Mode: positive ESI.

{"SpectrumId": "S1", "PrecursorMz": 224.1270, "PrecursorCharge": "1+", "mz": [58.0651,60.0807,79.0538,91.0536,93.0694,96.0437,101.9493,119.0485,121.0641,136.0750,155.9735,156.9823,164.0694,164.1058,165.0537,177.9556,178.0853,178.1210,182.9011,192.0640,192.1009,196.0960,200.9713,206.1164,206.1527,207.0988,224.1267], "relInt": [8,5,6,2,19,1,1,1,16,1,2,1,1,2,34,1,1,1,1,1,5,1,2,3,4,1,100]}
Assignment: Ion formula C12H18NO3+; adduct and structure open. (p = 1.00). RT = 215 s.
Peaks: 224.1267 = precursor; 206.1164 = C12H16NO2+ (loss of H2O); 192.1009 = C11H14NO2+ (loss of CH4O); 165.0537 = C9H9O3+ (loss of C3H9N); 164.1058 = C10H14NO+ (loss of C2H4O2); 121.0641 = C8H9O+; 119.0485 = C8H7O+; 93.0694 = C7H9+; 91.0536 = C7H7+; 79.0538 = C6H7+; 60.0807 = C3H10N+; 58.0651 = C3H8N+

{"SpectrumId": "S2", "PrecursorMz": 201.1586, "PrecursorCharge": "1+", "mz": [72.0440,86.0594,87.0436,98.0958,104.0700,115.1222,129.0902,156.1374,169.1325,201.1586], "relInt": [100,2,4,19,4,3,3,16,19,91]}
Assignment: Ion C10H21N2O2+, likely [M+H]+ of C10H20N2O2; structure open. (p = 0.77). RT = 219 s.
Peaks: 201.1586 = precursor; 169.1325 = C9H17N2O+ (loss of CH4O); 156.1374 = C9H18NO+ (loss of CH3NO); 98.0958 = C6H12N+; 72.0440 = C3H6NO+

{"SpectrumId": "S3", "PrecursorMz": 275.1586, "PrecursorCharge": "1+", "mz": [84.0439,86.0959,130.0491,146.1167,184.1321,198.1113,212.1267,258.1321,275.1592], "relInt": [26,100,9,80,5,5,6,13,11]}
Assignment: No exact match. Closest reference: gamma-Glutamylleucine, CC(C)CC(NC(=O)CCC(N)C(=O)O)C(=O)O ([M+H]+ 261.1445), shifted by +14.0157 (+CH2). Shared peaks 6, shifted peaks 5. That gives C12H22N2O5 ([M+H]+). Probably one more CH2 (methylated form or homolog); the site is not known. RT = 223 s.
Peaks: 275.1592 = precursor; 258.1321 = C12H20NO5+ (loss of NH3); 212.1267 = C11H18NO3+ (loss of CH5NO2); 198.1113 = C10H16NO3+ (loss of C2H7NO2); 184.1321 = C10H18NO2+ (loss of C2H5NO3); 146.1167 = C7H16NO2+; 130.0491 = C5H8NO3+; 86.0959 = C5H12N+; 84.0439 = C4H6NO+

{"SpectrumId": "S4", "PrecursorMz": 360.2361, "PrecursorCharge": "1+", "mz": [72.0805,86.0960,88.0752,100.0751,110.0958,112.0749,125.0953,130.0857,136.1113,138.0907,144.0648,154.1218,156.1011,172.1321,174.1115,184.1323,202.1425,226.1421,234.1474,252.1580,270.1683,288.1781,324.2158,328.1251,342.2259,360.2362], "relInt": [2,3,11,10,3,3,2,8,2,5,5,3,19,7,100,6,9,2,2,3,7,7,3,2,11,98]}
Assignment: Ion C18H34NO6+, likely [M+H]+ of C18H33NO6; structure open. (p = 0.86). RT = 224 s.
Peaks: 360.2362 = precursor; 342.2259 = C18H32NO5+ (loss of H2O); 288.1781 = C14H26NO5+ (loss of C4H8O); 270.1683 = C14H24NO4+ (loss of C4H10O2); 202.1425 = C10H20NO3+; 184.1323 = C10H18NO2+; 174.1115 = C8H16NO3+; 172.1321 = C9H18NO2+; 156.1011 = C8H14NO2+; 144.0648 = C6H10NO3+; 138.0907 = C8H12NO+; 130.0857 = C6H12NO2+; 100.0751 = C5H10NO+; 88.0752 = C4H10NO+

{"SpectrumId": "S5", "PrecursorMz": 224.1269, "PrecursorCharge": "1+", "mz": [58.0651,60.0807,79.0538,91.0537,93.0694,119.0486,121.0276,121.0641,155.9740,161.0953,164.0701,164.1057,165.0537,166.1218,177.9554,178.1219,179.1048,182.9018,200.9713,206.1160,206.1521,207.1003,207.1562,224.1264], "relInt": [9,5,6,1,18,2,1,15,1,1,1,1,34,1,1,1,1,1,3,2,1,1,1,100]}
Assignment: Ion formula C12H18NO3+; adduct and structure open. (p = 1.00). RT = 225 s.
Peaks: 224.1264 = precursor; 206.1160 = C12H16NO2+ (loss of H2O); 165.0537 = C9H9O3+ (loss of C3H9N); 121.0641 = C8H9O+; 119.0486 = C8H7O+; 93.0694 = C7H9+; 91.0537 = C7H7+; 79.0538 = C6H7+; 60.0807 = C3H10N+; 58.0651 = C3H8N+

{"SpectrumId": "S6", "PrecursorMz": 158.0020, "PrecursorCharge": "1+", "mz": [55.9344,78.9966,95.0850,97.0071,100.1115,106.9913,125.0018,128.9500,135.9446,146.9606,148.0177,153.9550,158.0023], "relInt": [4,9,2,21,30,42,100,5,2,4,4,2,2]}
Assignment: No annotation. RT = 226 s

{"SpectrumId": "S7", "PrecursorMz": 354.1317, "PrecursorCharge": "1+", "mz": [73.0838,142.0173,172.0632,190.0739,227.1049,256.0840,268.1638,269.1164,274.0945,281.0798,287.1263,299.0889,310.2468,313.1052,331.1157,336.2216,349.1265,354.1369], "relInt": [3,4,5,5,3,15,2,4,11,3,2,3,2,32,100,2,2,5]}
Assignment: No confident match or formula. RT = 226 s

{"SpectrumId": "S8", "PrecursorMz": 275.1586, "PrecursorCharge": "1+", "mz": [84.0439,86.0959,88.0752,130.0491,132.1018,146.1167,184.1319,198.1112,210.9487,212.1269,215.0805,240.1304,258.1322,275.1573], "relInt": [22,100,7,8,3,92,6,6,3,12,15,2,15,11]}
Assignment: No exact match. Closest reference: gamma-Glutamylleucine, CC(C)CC(NC(=O)CCC(N)C(=O)O)C(=O)O ([M+H]+ 261.1445), shifted by +14.0157 (+CH2). (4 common, 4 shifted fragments) Formula C12H22N2O5, [M+H]+. Reads as one more CH2 (methylated form or homolog). RT = 228 s.
Peaks: 275.1573 = precursor; 258.1322 = C12H20NO5+ (loss of NH3); 212.1269 = C11H18NO3+ (loss of CH5NO2); 198.1112 = C10H16NO3+ (loss of C2H7NO2); 184.1319 = C10H18NO2+ (loss of C2H5NO3); 146.1167 = C7H16NO2+; 132.1018 = C6H14NO2+; 130.0491 = C5H8NO3+; 86.0959 = C5H12N+; 84.0439 = C4H6NO+

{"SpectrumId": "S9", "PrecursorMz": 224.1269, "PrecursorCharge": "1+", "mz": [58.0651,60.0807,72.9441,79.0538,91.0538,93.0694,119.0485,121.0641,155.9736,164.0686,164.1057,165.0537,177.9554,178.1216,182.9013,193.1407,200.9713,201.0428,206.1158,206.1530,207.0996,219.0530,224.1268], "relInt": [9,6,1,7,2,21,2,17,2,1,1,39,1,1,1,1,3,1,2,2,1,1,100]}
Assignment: Ion formula C12H18NO3+; adduct and structure open. (p = 1.00). RT = 231 s.
Peaks: 224.1268 = precursor; 206.1158 = C12H16NO2+ (loss of H2O); 165.0537 = C9H9O3+ (loss of C3H9N); 121.0641 = C8H9O+; 119.0485 = C8H7O+; 93.0694 = C7H9+; 91.0538 = C7H7+; 79.0538 = C6H7+; 60.0807 = C3H10N+; 58.0651 = C3H8N+

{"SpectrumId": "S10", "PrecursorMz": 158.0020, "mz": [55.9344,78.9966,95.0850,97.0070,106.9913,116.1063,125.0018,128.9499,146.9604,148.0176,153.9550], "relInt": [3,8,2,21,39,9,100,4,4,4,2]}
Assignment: Not annotated. RT = 233 s

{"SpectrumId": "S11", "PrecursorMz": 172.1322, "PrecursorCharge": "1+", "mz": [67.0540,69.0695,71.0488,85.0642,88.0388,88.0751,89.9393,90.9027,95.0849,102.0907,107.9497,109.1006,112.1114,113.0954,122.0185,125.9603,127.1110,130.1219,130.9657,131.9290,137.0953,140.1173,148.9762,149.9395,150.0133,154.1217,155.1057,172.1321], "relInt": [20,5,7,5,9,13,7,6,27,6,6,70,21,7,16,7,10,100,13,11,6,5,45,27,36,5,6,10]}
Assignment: Ion formula C9H18NO2+; adduct and structure open. (p = 0.92). RT = 233 s.
Peaks: 172.1321 = precursor; 155.1057 = C9H15O2+ (loss of NH3); 154.1217 = C9H16NO+ (loss of H2O); 137.0953 = C9H13O+ (loss of H2O + NH3); 130.1219 = C7H16NO+ (loss of C2H2O); 127.1110 = C8H15O+ (loss of CH3NO); 113.0954 = C7H13O+ (loss of C2H5NO); 112.1114 = C7H14N+ (loss of C2H4O2); 109.1006 = C8H13+ (loss of CH5NO2); 102.0907 = C5H12NO+ (loss of C4H6O); 95.0849 = C7H11+ (loss of C2H7NO2); 88.0751 = C4H10NO+ (loss of C5H8O); 88.0388 = C3H6NO2+ (loss of C6H12); 85.0642 = C5H9O+ (loss of C4H9NO); 71.0488 = C4H7O+; 69.0695 = C5H9+; 67.0540 = C5H7+

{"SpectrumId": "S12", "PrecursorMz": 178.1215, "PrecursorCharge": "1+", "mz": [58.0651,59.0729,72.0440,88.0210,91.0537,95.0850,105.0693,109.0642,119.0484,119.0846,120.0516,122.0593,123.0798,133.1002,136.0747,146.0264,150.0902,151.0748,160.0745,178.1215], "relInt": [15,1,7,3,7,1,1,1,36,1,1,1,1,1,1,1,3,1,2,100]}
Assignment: Ion formula C11H16NO+; adduct and structure open. (p = 1.00). RT = 236 s.
Peaks: 178.1215 = precursor; 150.0902 = C9H12NO+ (loss of C2H4); 119.0484 = C8H7O+ (loss of C3H9N); 91.0537 = C7H7+ (loss of C4H9NO); 72.0440 = C3H6NO+; 58.0651 = C3H8N+
Structure candidates for C11H16NO [M]+, most likely first: (3-formylphenyl)methyl-trimethylazanium, C[N+](C)(C)Cc1cccc(C=O)c1: 17%; (2-formylphenyl)methyl-trimethylazanium, C[N+](C)(C)Cc1ccccc1C=O: 17%; trimethyl(phenacyl)azanium, C[N+](C)(C)CC(=O)c1ccccc1: 16%; (4-formylphenyl)methyl-trimethylazanium, C[N+](C)(C)Cc1ccc(C=O)cc1: 4%; something else: 46%

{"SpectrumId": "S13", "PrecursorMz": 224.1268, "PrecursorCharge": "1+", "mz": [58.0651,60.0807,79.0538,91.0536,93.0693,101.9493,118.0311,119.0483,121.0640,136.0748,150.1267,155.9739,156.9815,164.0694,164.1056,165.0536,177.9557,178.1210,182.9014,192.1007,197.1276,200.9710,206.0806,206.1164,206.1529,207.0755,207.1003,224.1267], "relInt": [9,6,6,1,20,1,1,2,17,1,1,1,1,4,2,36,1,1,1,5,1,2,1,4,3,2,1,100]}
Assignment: Ion formula C12H18NO3+; adduct and structure open. (p = 1.00). RT = 236 s.
Peaks: 224.1267 = precursor; 206.1164 = C12H16NO2+ (loss of H2O); 192.1007 = C11H14NO2+ (loss of CH4O); 165.0536 = C9H9O3+ (loss of C3H9N); 164.1056 = C10H14NO+ (loss of C2H4O2); 164.0694 = C9H10NO2+ (loss of C3H8O); 121.0640 = C8H9O+; 119.0483 = C8H7O+; 93.0693 = C7H9+; 79.0538 = C6H7+; 60.0807 = C3H10N+; 58.0651 = C3H8N+

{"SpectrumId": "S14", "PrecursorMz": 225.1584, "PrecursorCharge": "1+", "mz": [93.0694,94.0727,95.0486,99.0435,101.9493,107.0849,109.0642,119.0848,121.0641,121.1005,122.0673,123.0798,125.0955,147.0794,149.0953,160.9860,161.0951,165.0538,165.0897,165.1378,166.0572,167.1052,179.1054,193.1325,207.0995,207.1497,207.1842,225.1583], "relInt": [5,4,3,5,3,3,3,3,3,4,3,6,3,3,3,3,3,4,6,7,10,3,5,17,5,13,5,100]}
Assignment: Ion formula C12H21N2O2+; adduct and structure open. Another ion of the same compound would help confirm this. (p = 0.95). RT = 237 s.
Peaks: 225.1583 = precursor; 193.1325 = C11H17N2O+ (loss of CH4O); 179.1054 = C11H15O2+ (loss of CH6N2); 167.1052 = C10H15O2+ (loss of C2H6N2); 165.1378 = C10H17N2+ (loss of C2H4O2); 165.0897 = C10H13O2+ (loss of C2H8N2); 161.0951 = C11H13O+ (loss of CH8N2O); 149.0953 = C10H13O+ (loss of C2H8N2O); 147.0794 = C10H11O+ (loss of C2H10N2O); 125.0955 = C8H13O+; 123.0798 = C8H11O+; 121.1005 = C9H13+; 121.0641 = C8H9O+; 119.0848 = C9H11+; 109.0642 = C7H9O+; 107.0849 = C8H11+; 99.0435 = C5H7O2+; 95.0486 = C6H7O+; 93.0694 = C7H9+

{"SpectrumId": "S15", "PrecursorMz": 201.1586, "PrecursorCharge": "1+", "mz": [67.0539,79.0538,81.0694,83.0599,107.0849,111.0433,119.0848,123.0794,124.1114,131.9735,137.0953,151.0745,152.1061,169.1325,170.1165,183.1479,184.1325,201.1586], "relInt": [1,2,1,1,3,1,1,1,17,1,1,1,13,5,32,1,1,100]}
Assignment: Ion formula C10H21N2O2+; adduct and structure open. (p = 0.99). RT = 239 s.
Peaks: 201.1586 = precursor; 183.1479 = C10H19N2O+ (loss of H2O); 170.1165 = C9H16NO2+ (loss of CH5N); 169.1325 = C9H17N2O+ (loss of CH4O); 152.1061 = C9H14NO+ (loss of CH7NO); 124.1114 = C8H14N+ (loss of C2H7NO2); 107.0849 = C8H11+ (loss of C2H10N2O2); 79.0538 = C6H7+

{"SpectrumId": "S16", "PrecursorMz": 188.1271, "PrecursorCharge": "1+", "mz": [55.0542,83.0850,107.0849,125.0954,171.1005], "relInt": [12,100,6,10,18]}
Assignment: Ion C9H18NO3+, likely [M+NH4]+ of C9H14O3; structure open. (p = 0.86). RT = 241 s.
Peaks: 171.1005 = C9H15O3+ (loss of NH3); 125.0954 = C8H13O+ (loss of CH5NO2); 107.0849 = C8H11+ (loss of CH7NO3); 83.0850 = C6H11+; 55.0542 = C4H7+

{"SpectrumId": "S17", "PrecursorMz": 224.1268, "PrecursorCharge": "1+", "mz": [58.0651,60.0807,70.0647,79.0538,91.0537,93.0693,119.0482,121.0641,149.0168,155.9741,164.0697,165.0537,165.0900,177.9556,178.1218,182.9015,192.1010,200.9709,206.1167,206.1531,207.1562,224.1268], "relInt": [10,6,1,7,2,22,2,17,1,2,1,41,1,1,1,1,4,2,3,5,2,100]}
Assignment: Ion formula C12H18NO3+; adduct and structure open. (p = 1.00). RT = 242 s.
Peaks: 224.1268 = precursor; 206.1167 = C12H16NO2+ (loss of H2O); 192.1010 = C11H14NO2+ (loss of CH4O); 165.0537 = C9H9O3+ (loss of C3H9N); 121.0641 = C8H9O+; 119.0482 = C8H7O+; 93.0693 = C7H9+; 91.0537 = C7H7+; 79.0538 = C6H7+; 60.0807 = C3H10N+; 58.0651 = C3H8N+

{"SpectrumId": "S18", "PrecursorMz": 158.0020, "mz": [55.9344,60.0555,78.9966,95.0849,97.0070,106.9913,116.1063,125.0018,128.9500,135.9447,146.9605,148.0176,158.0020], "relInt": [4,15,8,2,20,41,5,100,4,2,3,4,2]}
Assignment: Unknown. RT = 245 s

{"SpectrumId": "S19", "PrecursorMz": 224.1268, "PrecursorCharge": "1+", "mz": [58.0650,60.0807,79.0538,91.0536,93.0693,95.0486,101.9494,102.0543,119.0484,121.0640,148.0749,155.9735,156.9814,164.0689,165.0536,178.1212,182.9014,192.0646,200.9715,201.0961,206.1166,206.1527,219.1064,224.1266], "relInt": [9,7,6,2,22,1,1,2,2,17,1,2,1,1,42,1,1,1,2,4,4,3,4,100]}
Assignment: Ion formula C12H18NO3+; adduct and structure open. (p = 1.00). RT = 251 s.
Peaks: 224.1266 = precursor; 206.1166 = C12H16NO2+ (loss of H2O); 165.0536 = C9H9O3+ (loss of C3H9N); 121.0640 = C8H9O+; 102.0543 = C4H8NO2+; 93.0693 = C7H9+; 79.0538 = C6H7+; 60.0807 = C3H10N+; 58.0650 = C3H8N+

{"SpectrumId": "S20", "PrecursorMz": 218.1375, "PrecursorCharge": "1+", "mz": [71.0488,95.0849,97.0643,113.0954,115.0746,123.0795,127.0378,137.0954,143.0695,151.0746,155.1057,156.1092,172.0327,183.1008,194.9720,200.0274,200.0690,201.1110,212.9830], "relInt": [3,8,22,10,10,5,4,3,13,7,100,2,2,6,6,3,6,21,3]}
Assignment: Ion formula C10H20NO4+; adduct and structure open. (p = 1.00). RT = 252 s.
Peaks: 201.1110 = C10H17O4+ (loss of NH3); 183.1008 = C10H15O3+ (loss of H2O + NH3); 155.1057 = C9H15O2+ (loss of CH5NO2); 151.0746 = C9H11O2+ (loss of CH9NO2); 143.0695 = C7H11O3+ (loss of C3H9NO); 123.0795 = C8H11O+ (loss of C2H9NO3); 115.0746 = C6H11O2+; 113.0954 = C7H13O+; 97.0643 = C6H9O+; 95.0849 = C7H11+

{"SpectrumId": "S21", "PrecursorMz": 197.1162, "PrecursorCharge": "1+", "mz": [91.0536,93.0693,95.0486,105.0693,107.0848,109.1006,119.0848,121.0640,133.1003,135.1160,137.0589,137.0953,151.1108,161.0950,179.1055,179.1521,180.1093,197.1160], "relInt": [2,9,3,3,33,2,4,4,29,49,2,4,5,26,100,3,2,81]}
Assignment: [M+H]+ of Loliolide (C11H16O3); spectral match. CC1(C)CC(O)CC2(C)OC(=O)C=C12. (Organoheterocyclic compounds > Benzofurans). RT = 253 s.
Peaks: 197.1160 = precursor; 179.1055 = C11H15O2+ (loss of H2O); 161.0950 = C11H13O+ (loss of 2 H2O); 151.1108 = C10H15O+ (loss of CH2O2); 137.0953 = C9H13O+ (loss of C2H4O2); 137.0589 = C8H9O2+ (loss of C3H8O); 135.1160 = C10H15+ (loss of CH2O3); 133.1003 = C10H13+ (loss of CH2O2 + H2O); 121.0640 = C8H9O+ (loss of C3H8O2); 119.0848 = C9H11+ (loss of C2H6O3); 109.1006 = C8H13+ (loss of C3H4O3); 107.0848 = C8H11+ (loss of C3H6O3); 105.0693 = C8H9+ (loss of C3H8O3); 95.0486 = C6H7O+; 93.0693 = C7H9+; 91.0536 = C7H7+

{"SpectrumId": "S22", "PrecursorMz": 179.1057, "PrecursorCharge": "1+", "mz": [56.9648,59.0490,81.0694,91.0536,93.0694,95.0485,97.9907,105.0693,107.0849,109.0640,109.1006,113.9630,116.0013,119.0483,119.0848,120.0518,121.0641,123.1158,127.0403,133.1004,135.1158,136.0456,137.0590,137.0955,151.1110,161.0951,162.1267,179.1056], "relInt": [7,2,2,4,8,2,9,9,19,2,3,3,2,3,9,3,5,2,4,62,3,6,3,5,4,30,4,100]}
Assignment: Ion formula C11H15O2+; adduct and structure open. (p = 1.00) Possibly an in-source product of S21. RT = 254 s.
Peaks: 179.1056 = precursor; 161.0951 = C11H13O+ (loss of H2O); 151.1110 = C10H15O+ (loss of CO); 137.0955 = C9H13O+ (loss of C2H2O); 137.0590 = C8H9O2+ (loss of C3H6); 135.1158 = C10H15+ (loss of CO2); 133.1004 = C10H13+ (loss of CH2O2); 121.0641 = C8H9O+ (loss of C3H6O); 119.0848 = C9H11+ (loss of C2H4O2); 119.0483 = C8H7O+ (loss of C3H8O); 109.1006 = C8H13+ (loss of C3H2O2); 107.0849 = C8H11+ (loss of C3H4O2); 105.0693 = C8H9+ (loss of C3H6O2); 93.0694 = C7H9+ (loss of C4H6O2); 91.0536 = C7H7+ (loss of C4H8O2)

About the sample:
Listed for the study as a whole: environmental samples, Synechococcus
MS platform: Q Exactive Plus
Preparation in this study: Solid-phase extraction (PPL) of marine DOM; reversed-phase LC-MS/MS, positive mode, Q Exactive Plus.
This injection: method: positive mode MS2, Q Exactive Plus; material: algal extract
Dataset: DOM Inter-Laboratory-LCMS-2021-Lab030
Accession: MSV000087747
